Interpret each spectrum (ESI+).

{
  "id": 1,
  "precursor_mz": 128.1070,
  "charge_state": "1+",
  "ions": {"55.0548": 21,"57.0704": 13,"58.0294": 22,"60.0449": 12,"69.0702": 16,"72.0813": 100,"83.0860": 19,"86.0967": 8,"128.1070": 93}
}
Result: Ion formula C7H14NO+; adduct and structure open. Confidence 0.97. RT 3.7 min.
Assigned peaks: 55.0548 = C4H7+; 57.0704 = C4H9+; 58.0294 = C2H4NO+; 60.0449 = C2H6NO+; 69.0702 = C5H9+; 72.0813 = C4H10N+; 83.0860 = C6H11+; 86.0967 = C5H12N+; 128.1070 = precursor

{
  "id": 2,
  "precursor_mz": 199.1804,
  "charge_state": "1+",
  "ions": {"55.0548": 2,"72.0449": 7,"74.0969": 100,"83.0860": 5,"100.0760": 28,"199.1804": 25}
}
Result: Likely formula C11H22N2O ([M+H]+, ion C11H23N2O+). Class: Organic carbonic acids and derivatives. Confidence 0.96. RT 3.9 min.
Assigned peaks: 72.0449 = C3H6NO+; 74.0969 = C4H12N+; 83.0860 = C6H11+; 100.0760 = C5H10NO+; 199.1804 = precursor
Chance of each structure for C11H22N2O [M+H]+: 3-cyclohexyl-1,1-diethylurea, CCN(CC)C(=O)NC1CCCCC1 (20%); other (80%)

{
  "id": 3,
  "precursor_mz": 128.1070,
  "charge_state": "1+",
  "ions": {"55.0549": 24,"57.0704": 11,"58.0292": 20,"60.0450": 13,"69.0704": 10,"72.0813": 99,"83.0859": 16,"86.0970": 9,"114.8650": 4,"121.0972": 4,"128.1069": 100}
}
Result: Ion formula C7H14NO+; adduct and structure open. Confidence 0.97. RT 3.5 min.
Assigned peaks: 55.0549 = C4H7+; 57.0704 = C4H9+; 58.0292 = C2H4NO+; 60.0450 = C2H6NO+; 69.0704 = C5H9+; 72.0813 = C4H10N+; 83.0859 = C6H11+; 86.0970 = C5H12N+; 128.1069 = precursor

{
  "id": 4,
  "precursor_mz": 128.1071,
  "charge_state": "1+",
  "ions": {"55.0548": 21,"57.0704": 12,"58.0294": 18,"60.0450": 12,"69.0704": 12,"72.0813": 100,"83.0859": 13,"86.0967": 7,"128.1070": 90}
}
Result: Ion formula C7H14NO+; adduct and structure open. Confidence 0.97. RT 3.9 min.
Assigned peaks: 55.0548 = C4H7+; 57.0704 = C4H9+; 58.0294 = C2H4NO+; 60.0450 = C2H6NO+; 69.0704 = C5H9+; 72.0813 = C4H10N+; 83.0859 = C6H11+; 86.0967 = C5H12N+; 128.1070 = precursor

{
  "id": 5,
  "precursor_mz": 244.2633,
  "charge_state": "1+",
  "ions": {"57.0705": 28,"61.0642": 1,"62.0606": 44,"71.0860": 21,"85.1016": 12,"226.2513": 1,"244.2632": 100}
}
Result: Likely formula C15H33NO ([M+H]+, ion C15H34NO+). Confidence 0.99. RT 3.9 min.
Assigned peaks: 57.0705 = C4H9+; 62.0606 = C2H8NO+; 71.0860 = C5H11+; 85.1016 = C6H13+; 244.2632 = precursor
Chance of each structure for C15H33NO [M+H]+: 2-(tridecan-2-ylamino)ethanol, CCCCCCCCCCCC(C)NCCO (16%); other (84%)

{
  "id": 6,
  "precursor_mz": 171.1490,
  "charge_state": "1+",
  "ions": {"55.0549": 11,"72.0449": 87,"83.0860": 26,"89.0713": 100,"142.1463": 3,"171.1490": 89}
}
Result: Likely formula C9H18N2O ([M+H]+, ion C9H19N2O+). Confidence 0.91. RT 3.7 min.
Assigned peaks: 55.0549 = C4H7+; 72.0449 = C3H6NO+; 83.0860 = C6H11+; 89.0713 = C3H9N2O+; 171.1490 = precursor
Chance of each structure for C9H18N2O [M+H]+: 3-Cyclohexyl-1,1-dimethylurea, CN(C)C(=O)NC1CCCCC1 (28%); other (72%)

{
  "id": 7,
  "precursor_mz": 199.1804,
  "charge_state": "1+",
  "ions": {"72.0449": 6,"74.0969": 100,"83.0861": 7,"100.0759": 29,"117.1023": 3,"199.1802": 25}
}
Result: Likely formula C11H22N2O ([M+H]+, ion C11H23N2O+). Class: Organic carbonic acids and derivatives. Confidence 0.96. RT 3.7 min.
Assigned peaks: 72.0449 = C3H6NO+; 74.0969 = C4H12N+; 83.0861 = C6H11+; 100.0759 = C5H10NO+; 199.1802 = precursor
Chance of each structure for C11H22N2O [M+H]+: 3-cyclohexyl-1,1-diethylurea, CCN(CC)C(=O)NC1CCCCC1 (20%); other (80%)

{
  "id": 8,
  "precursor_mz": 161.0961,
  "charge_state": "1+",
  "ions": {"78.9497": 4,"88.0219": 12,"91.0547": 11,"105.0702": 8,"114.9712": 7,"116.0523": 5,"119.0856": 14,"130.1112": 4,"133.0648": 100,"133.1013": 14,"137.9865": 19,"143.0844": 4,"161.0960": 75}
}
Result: Ion formula C11H13O+; adduct and structure open. Confidence 1.00. RT 3.8 min.
Assigned peaks: 91.0547 = C7H7+; 105.0702 = C8H9+; 119.0856 = C9H11+; 133.0648 = C9H9O+; 133.1013 = C10H13+; 161.0960 = precursor

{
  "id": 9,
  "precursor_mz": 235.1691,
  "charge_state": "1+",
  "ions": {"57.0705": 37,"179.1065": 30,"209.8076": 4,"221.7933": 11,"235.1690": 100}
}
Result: Likely formula C15H22O2 ([M+H]+, ion C15H23O2+). Confidence 0.93. RT 3.8 min.
Assigned peaks: 57.0705 = C4H9+; 179.1065 = C11H15O2+; 235.1690 = precursor
Chance of each structure for C15H22O2 [M+H]+: 3,5-Ditert-butyl-4-hydroxybenzaldehyde, CC(C)(C)c1cc(C=O)cc(C(C)(C)C)c1O (36%); 3,5-Di-tert-butylsalicylaldehyde, CC(C)(C)c1cc(C=O)c(O)c(C(C)(C)C)c1 (6%); other (58%)

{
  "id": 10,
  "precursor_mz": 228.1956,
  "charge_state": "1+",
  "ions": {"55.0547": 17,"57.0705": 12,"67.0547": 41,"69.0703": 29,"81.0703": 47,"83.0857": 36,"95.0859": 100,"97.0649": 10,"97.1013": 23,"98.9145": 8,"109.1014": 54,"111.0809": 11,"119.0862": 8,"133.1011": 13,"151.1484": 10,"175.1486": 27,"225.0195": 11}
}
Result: Ion formula C13H26NO2+; adduct and structure open. Confidence 1.00. RT 3.9 min.
Assigned peaks: 55.0547 = C4H7+; 57.0705 = C4H9+; 67.0547 = C5H7+; 69.0703 = C5H9+; 81.0703 = C6H9+; 83.0857 = C6H11+; 95.0859 = C7H11+; 97.0649 = C6H9O+; 97.1013 = C7H13+; 109.1014 = C8H13+; 111.0809 = C7H11O+; 119.0862 = C9H11+; 133.1011 = C10H13+; 151.1484 = C11H19+; 175.1486 = C13H19+

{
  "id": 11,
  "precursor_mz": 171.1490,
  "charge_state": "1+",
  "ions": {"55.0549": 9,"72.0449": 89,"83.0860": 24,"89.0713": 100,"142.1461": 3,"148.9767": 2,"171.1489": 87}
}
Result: Likely formula C9H18N2O ([M+H]+, ion C9H19N2O+). Confidence 0.91. RT 3.9 min.
Assigned peaks: 55.0549 = C4H7+; 72.0449 = C3H6NO+; 83.0860 = C6H11+; 89.0713 = C3H9N2O+; 171.1489 = precursor
Chance of each structure for C9H18N2O [M+H]+: 3-Cyclohexyl-1,1-dimethylurea, CN(C)C(=O)NC1CCCCC1 (28%); other (72%)

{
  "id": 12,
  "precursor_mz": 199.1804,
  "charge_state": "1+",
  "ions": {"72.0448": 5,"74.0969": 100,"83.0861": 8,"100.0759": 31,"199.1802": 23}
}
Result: Likely formula C11H22N2O ([M+H]+, ion C11H23N2O+). Class: Organic carbonic acids and derivatives. Confidence 0.96. RT 3.6 min.
Assigned peaks: 72.0448 = C3H6NO+; 74.0969 = C4H12N+; 83.0861 = C6H11+; 100.0759 = C5H10NO+; 199.1802 = precursor
Chance of each structure for C11H22N2O [M+H]+: 3-cyclohexyl-1,1-diethylurea, CCN(CC)C(=O)NC1CCCCC1 (20%); other (80%)

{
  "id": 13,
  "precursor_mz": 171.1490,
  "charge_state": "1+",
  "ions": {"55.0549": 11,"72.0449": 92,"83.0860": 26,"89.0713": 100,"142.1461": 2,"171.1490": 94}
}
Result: Likely formula C9H18N2O ([M+H]+, ion C9H19N2O+). Confidence 0.91. RT 3.8 min.
Assigned peaks: 55.0549 = C4H7+; 72.0449 = C3H6NO+; 83.0860 = C6H11+; 89.0713 = C3H9N2O+; 171.1490 = precursor
Chance of each structure for C9H18N2O [M+H]+: 3-Cyclohexyl-1,1-dimethylurea, CN(C)C(=O)NC1CCCCC1 (28%); other (72%)

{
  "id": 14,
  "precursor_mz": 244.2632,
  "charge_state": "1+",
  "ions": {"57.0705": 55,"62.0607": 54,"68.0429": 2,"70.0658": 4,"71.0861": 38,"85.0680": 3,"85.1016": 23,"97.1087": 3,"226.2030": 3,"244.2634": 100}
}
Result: Likely formula C15H33NO ([M+H]+, ion C15H34NO+). Confidence 0.99. RT 3.8 min.
Assigned peaks: 57.0705 = C4H9+; 62.0607 = C2H8NO+; 70.0658 = C4H8N+; 71.0861 = C5H11+; 85.1016 = C6H13+; 244.2634 = precursor
Chance of each structure for C15H33NO [M+H]+: 2-(tridecan-2-ylamino)ethanol, CCCCCCCCCCCC(C)NCCO (16%); other (84%)

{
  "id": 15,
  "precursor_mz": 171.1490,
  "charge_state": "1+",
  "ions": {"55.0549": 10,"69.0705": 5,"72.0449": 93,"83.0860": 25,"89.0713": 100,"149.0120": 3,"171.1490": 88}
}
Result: Likely formula C9H18N2O ([M+H]+, ion C9H19N2O+). Confidence 0.90. RT 3.6 min.
Assigned peaks: 55.0549 = C4H7+; 69.0705 = C5H9+; 72.0449 = C3H6NO+; 83.0860 = C6H11+; 89.0713 = C3H9N2O+; 171.1490 = precursor
Chance of each structure for C9H18N2O [M+H]+: 3-Cyclohexyl-1,1-dimethylurea, CN(C)C(=O)NC1CCCCC1 (28%); other (72%)

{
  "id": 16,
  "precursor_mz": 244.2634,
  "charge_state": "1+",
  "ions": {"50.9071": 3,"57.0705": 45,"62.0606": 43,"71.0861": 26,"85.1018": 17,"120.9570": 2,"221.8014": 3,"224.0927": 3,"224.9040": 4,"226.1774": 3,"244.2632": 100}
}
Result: Likely formula C15H33NO ([M+H]+, ion C15H34NO+). Confidence 0.98. RT 3.8 min.
Assigned peaks: 57.0705 = C4H9+; 62.0606 = C2H8NO+; 71.0861 = C5H11+; 85.1018 = C6H13+; 244.2632 = precursor
Chance of each structure for C15H33NO [M+H]+: 2-(tridecan-2-ylamino)ethanol, CCCCCCCCCCCC(C)NCCO (16%); other (84%)

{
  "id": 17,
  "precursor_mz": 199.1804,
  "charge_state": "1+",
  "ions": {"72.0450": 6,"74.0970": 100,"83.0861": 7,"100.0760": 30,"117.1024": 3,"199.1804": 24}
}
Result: Likely formula C11H22N2O ([M+H]+, ion C11H23N2O+). Class: Organic carbonic acids and derivatives. Confidence 0.96. RT 3.8 min.
Assigned peaks: 72.0450 = C3H6NO+; 74.0970 = C4H12N+; 83.0861 = C6H11+; 100.0760 = C5H10NO+; 199.1804 = precursor
Chance of each structure for C11H22N2O [M+H]+: 3-cyclohexyl-1,1-diethylurea, CCN(CC)C(=O)NC1CCCCC1 (20%); other (80%)

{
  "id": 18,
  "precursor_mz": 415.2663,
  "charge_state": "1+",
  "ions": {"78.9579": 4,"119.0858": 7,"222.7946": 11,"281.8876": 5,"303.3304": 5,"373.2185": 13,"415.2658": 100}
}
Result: Unknown. RT 3.9 min.

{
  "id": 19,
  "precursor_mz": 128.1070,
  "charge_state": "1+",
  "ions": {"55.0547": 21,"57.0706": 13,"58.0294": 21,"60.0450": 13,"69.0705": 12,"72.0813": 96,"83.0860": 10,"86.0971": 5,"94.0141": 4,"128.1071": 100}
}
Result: Ion formula C7H14NO+; adduct and structure open. Confidence 0.97. RT 3.8 min.
Assigned peaks: 55.0547 = C4H7+; 57.0706 = C4H9+; 58.0294 = C2H4NO+; 60.0450 = C2H6NO+; 69.0705 = C5H9+; 72.0813 = C4H10N+; 83.0860 = C6H11+; 86.0971 = C5H12N+; 128.1071 = precursor

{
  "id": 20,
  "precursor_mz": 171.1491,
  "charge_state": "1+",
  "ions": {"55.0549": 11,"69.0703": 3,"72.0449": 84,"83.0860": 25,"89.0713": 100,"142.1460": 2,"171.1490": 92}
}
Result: Likely formula C9H18N2O ([M+H]+, ion C9H19N2O+). Confidence 0.90. RT 3.9 min.
Assigned peaks: 55.0549 = C4H7+; 72.0449 = C3H6NO+; 83.0860 = C6H11+; 89.0713 = C3H9N2O+; 171.1490 = precursor
Chance of each structure for C9H18N2O [M+H]+: 3-Cyclohexyl-1,1-dimethylurea, CN(C)C(=O)NC1CCCCC1 (28%); other (72%)

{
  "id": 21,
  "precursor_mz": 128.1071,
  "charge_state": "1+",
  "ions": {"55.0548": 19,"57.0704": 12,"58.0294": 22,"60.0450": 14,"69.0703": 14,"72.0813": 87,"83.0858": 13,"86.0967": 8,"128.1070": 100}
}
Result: Ion formula C7H14NO+; adduct and structure open. Confidence 0.97. RT 3.6 min.
Assigned peaks: 55.0548 = C4H7+; 57.0704 = C4H9+; 58.0294 = C2H4NO+; 60.0450 = C2H6NO+; 69.0703 = C5H9+; 72.0813 = C4H10N+; 83.0858 = C6H11+; 86.0967 = C5H12N+; 128.1070 = precursor

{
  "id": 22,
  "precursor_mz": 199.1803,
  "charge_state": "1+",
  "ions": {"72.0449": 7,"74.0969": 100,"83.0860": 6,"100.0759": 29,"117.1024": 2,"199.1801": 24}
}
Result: Likely formula C11H22N2O ([M+H]+, ion C11H23N2O+). Class: Organic carbonic acids and derivatives. Confidence 0.96. RT 3.7 min.
Assigned peaks: 72.0449 = C3H6NO+; 74.0969 = C4H12N+; 83.0860 = C6H11+; 100.0759 = C5H10NO+; 199.1801 = precursor
Chance of each structure for C11H22N2O [M+H]+: 3-cyclohexyl-1,1-diethylurea, CCN(CC)C(=O)NC1CCCCC1 (20%); other (80%)

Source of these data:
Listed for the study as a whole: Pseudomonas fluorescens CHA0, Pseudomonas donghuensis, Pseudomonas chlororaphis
Mass spectrometer: Q Exactive HF
Preparation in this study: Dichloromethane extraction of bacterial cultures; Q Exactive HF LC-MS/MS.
Sample: extract: dichloromethane
Data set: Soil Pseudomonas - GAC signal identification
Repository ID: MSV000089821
